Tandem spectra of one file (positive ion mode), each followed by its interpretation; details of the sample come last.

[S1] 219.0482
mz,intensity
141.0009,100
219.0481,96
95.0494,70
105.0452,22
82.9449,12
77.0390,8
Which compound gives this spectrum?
The ion is C12H11O2S+. Class: Benzene and substituted derivatives. Estimated probability 1.00. RT = 0.0 min Collision energy 30.
Peaks:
219.0481 C12H11O2S+ (precursor)
141.0009 C6H5O2S+ loss of C6H6
95.0494 C6H7O+
77.0390 C6H5+

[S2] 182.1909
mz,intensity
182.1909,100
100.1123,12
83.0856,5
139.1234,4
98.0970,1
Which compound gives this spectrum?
The ion is C12H24N+. Estimated probability 1.00. RT = 0.1 min Collision energy 30.
Peaks:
182.1909 C12H24N+ (precursor)
100.1123 C6H14N+ loss of C6H10
98.0970 C6H12N+ loss of C6H12
83.0856 C6H11+ loss of C6H13N

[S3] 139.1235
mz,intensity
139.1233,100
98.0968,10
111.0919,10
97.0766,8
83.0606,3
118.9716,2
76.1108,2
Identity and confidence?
The ion is C8H15N2+. Estimated probability 1.00. RT = 0.2 min Collision energy 30.
Peaks:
139.1233 C8H15N2+ (precursor)
111.0919 C6H11N2+ loss of C2H4
98.0968 C6H12N+ loss of C2H3N
97.0766 C5H9N2+ loss of C3H6
83.0606 C4H7N2+ loss of C4H8

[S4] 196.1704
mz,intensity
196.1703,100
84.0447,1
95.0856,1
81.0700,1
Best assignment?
The ion is C12H22NO+. Estimated probability 1.00. RT = 0.2 min Collision energy 30.
Peaks:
196.1703 C12H22NO+ (precursor)
95.0856 C7H11+
84.0447 C4H6NO+
81.0700 C6H9+

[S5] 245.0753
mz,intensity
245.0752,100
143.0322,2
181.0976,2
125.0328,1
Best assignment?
The ion is C7H14N2NaO6+. Estimated probability 0.96. RT = 0.4 min Collision energy 30.
Peaks:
245.0752 C7H14N2NaO6+ (precursor)
143.0322 C4H8NaO4+
125.0328 C3H6N2NaO2+

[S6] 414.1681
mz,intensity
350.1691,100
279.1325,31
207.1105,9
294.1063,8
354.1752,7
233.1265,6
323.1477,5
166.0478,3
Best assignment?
Unassigned. RT = 0.4 min Collision energy 30.

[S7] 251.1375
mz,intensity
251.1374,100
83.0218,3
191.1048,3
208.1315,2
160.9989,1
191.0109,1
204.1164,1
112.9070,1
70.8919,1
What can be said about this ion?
Likely formula C11H20N2O3 ([M+Na]+, ion C11H20N2NaO3+). Estimated probability 0.95. RT = 0.4 min Collision energy 30.
Peaks:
251.1374 C11H20N2NaO3+ (precursor)
208.1315 C10H19NNaO2+ loss of HNCO
191.1048 C10H16NaO2+ loss of CH4N2O

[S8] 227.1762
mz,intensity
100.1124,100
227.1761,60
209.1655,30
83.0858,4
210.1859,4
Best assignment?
The ion is C12H23N2O2+. Estimated probability 1.00. RT = 0.4 min Collision energy 30.
Peaks:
227.1761 C12H23N2O2+ (precursor)
209.1655 C12H21N2O+ loss of H2O
100.1124 C6H14N+
83.0858 C6H11+

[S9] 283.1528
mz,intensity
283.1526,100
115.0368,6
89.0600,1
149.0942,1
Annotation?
Likely formula C13H24O5 ([M+Na]+, ion C13H24NaO5+). Estimated probability 0.97. RT = 0.4 min Collision energy 30.
Peaks:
283.1526 C13H24NaO5+ (precursor)
149.0942 C8H14NaO+
115.0368 C3H8NaO3+
89.0600 C4H9O2+

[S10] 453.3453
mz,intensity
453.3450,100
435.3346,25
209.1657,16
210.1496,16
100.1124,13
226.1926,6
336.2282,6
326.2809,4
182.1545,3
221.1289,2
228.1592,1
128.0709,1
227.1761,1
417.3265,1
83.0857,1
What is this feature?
The ion is C24H45N4O4+. Class: Lactams. Estimated probability 1.00. RT = 0.4 min Collision energy 30.
Peaks:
453.3450 C24H45N4O4+ (precursor)
435.3346 C24H43N4O3+ loss of H2O
336.2282 C18H30N3O3+
326.2809 C18H36N3O2+
226.1926 C12H24N3O+
221.1289 C12H17N2O2+
210.1496 C12H20NO2+
209.1657 C12H21N2O+
182.1545 C11H20NO+
100.1124 C6H14N+

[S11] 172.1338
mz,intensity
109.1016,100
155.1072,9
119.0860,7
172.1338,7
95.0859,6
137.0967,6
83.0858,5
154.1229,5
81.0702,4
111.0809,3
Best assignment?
Likely formula C9H14O2 ([M+NH4]+, ion C9H18NO2+). Estimated probability 0.83. RT = 0.5 min Collision energy 30.
Peaks:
172.1338 C9H18NO2+ (precursor)
155.1072 C9H15O2+ loss of NH3
154.1229 C9H16NO+ loss of H2O
137.0967 C9H13O+ loss of H2O + NH3
119.0860 C9H11+ loss of 2 H2O + NH3
109.1016 C8H13+ loss of CH5NO2
95.0859 C7H11+ loss of C2H7NO2
83.0858 C6H11+ loss of C3H7NO2
81.0702 C6H9+ loss of C3H9NO2

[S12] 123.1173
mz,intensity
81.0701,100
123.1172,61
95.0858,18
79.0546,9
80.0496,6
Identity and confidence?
The ion is C9H15+. Estimated probability 1.00. RT = 0.5 min Collision energy 30.
Peaks:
123.1172 C9H15+ (precursor)
95.0858 C7H11+ loss of C2H4
81.0701 C6H9+ loss of C3H6
79.0546 C6H7+ loss of C3H8

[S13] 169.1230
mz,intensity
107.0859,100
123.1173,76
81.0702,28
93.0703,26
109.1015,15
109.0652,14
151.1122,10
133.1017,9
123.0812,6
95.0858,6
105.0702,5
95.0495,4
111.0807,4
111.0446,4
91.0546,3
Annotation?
The ion is C10H17O2+. Estimated probability 1.00. RT = 0.5 min Collision energy 30.
Peaks:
151.1122 C10H15O+ loss of H2O
133.1017 C10H13+ loss of 2 H2O
123.1173 C9H15+ loss of CH2O2
123.0812 C8H11O+ loss of C2H6O
109.1015 C8H13+ loss of C2H4O2
109.0652 C7H9O+ loss of C3H8O
107.0859 C8H11+ loss of C2H6O2
105.0702 C8H9+ loss of C2H8O2
95.0858 C7H11+ loss of C3H6O2
95.0495 C6H7O+ loss of C4H10O
93.0703 C7H9+ loss of C3H8O2
81.0702 C6H9+ loss of C4H8O2

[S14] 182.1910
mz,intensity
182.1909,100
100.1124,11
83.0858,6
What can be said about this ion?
The ion is C12H24N+. Estimated probability 1.00. RT = 0.5 min Collision energy 30.
Peaks:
182.1909 C12H24N+ (precursor)
100.1124 C6H14N+ loss of C6H10
83.0858 C6H11+ loss of C6H13N

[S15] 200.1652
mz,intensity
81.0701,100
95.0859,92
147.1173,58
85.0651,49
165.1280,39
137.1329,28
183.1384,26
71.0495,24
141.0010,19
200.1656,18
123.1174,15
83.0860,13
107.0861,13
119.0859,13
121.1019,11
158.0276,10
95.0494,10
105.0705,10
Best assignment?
The ion is C11H22NO2+. Estimated probability 0.96. RT = 0.5 min Collision energy 30.
Peaks:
200.1656 C11H22NO2+ (precursor)
183.1384 C11H19O2+ loss of NH3
165.1280 C11H17O+ loss of H2O + NH3
147.1173 C11H15+ loss of 2 H2O + NH3
137.1329 C10H17+ loss of CH5NO2
123.1174 C9H15+ loss of C2H7NO2
121.1019 C9H13+ loss of C2H9NO2
119.0859 C9H11+ loss of C2H11NO2
107.0861 C8H11+ loss of C3H11NO2
105.0705 C8H9+ loss of C3H13NO2
95.0859 C7H11+
95.0494 C6H7O+
85.0651 C5H9O+
83.0860 C6H11+
81.0701 C6H9+
71.0495 C4H7O+

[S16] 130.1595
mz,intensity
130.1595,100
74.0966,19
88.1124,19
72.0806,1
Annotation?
The ion is C8H20N+. Class: Organonitrogen compounds. Estimated probability 1.00. RT = 0.5 min Collision energy 30.
Peaks:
130.1595 C8H20N+ (precursor)
88.1124 C5H14N+ loss of C3H6
74.0966 C4H12N+ loss of C4H8
72.0806 C4H10N+ loss of C4H10

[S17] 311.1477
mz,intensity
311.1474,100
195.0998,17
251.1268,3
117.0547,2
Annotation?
The ion is C14H24NaO6+. Estimated probability 0.98. RT = 0.5 min Collision energy 30.
Peaks:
311.1474 C14H24NaO6+ (precursor)
251.1268 C12H20NaO4+ loss of C2H4O2
195.0998 C9H16NaO3+
117.0547 C5H9O3+

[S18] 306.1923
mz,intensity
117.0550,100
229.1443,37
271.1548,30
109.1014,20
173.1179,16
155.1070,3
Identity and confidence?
The ion is C14H28NO6+. Estimated probability 1.00. RT = 0.5 min Collision energy 30.
Peaks:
271.1548 C14H23O5+ loss of H2O + NH3
229.1443 C12H21O4+ loss of C2H7NO2
173.1179 C9H17O3+
117.0550 C5H9O3+
109.1014 C8H13+

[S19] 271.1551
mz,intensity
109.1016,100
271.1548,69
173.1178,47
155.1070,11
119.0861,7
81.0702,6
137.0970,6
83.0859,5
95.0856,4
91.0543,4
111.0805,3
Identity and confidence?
The ion is C14H23O5+. Class: Fatty Acyls. Estimated probability 0.98. RT = 0.5 min Collision energy 30.
Peaks:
271.1548 C14H23O5+ (precursor)
173.1178 C9H17O3+ loss of C5H6O2
155.1070 C9H15O2+
137.0970 C9H13O+
119.0861 C9H11+
109.1016 C8H13+
83.0859 C6H11+
81.0702 C6H9+

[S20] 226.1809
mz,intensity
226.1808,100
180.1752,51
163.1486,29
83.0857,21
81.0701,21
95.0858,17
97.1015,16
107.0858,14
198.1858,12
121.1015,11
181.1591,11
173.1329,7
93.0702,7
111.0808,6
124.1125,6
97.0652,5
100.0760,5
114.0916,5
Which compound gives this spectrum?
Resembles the [M+H-H2O]+ spectrum of Brassylic acid (O=C(O)CCCCCCCCCCCC(=O)O, m/z 227.1642); the precursor differs by +HN -O. Ion formula C13H24NO2+. Most simply O replaced by NH (such as acid to amide), position undetermined. Treat the relationship as a lead only. RT = 0.5 min Collision energy 30.
Peaks:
226.1808 C13H24NO2+ (precursor)
181.1591 C12H21O+ loss of CH3NO
180.1752 C12H22N+ loss of CH2O2
173.1329 C13H17+ loss of 2 H2O + NH3
163.1486 C12H19+ loss of CH5NO2
124.1125 C8H14N+
121.1015 C9H13+
114.0916 C6H12NO+
111.0808 C7H11O+
107.0858 C8H11+
100.0760 C5H10NO+
97.1015 C7H13+
97.0652 C6H9O+
95.0858 C7H11+
93.0702 C7H9+
83.0857 C6H11+
81.0701 C6H9+

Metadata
Organism: Homo sapiens
Acquired on: Thermo Q Exactive Plus Orbitrap
Study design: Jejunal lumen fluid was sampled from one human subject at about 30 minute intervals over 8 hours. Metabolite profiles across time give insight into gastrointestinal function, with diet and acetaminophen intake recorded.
Method: CSH, positive mode
Time: time point 2
Material: jejunum lumen supernatant
Sample metadata: factor: Time point 2
Study: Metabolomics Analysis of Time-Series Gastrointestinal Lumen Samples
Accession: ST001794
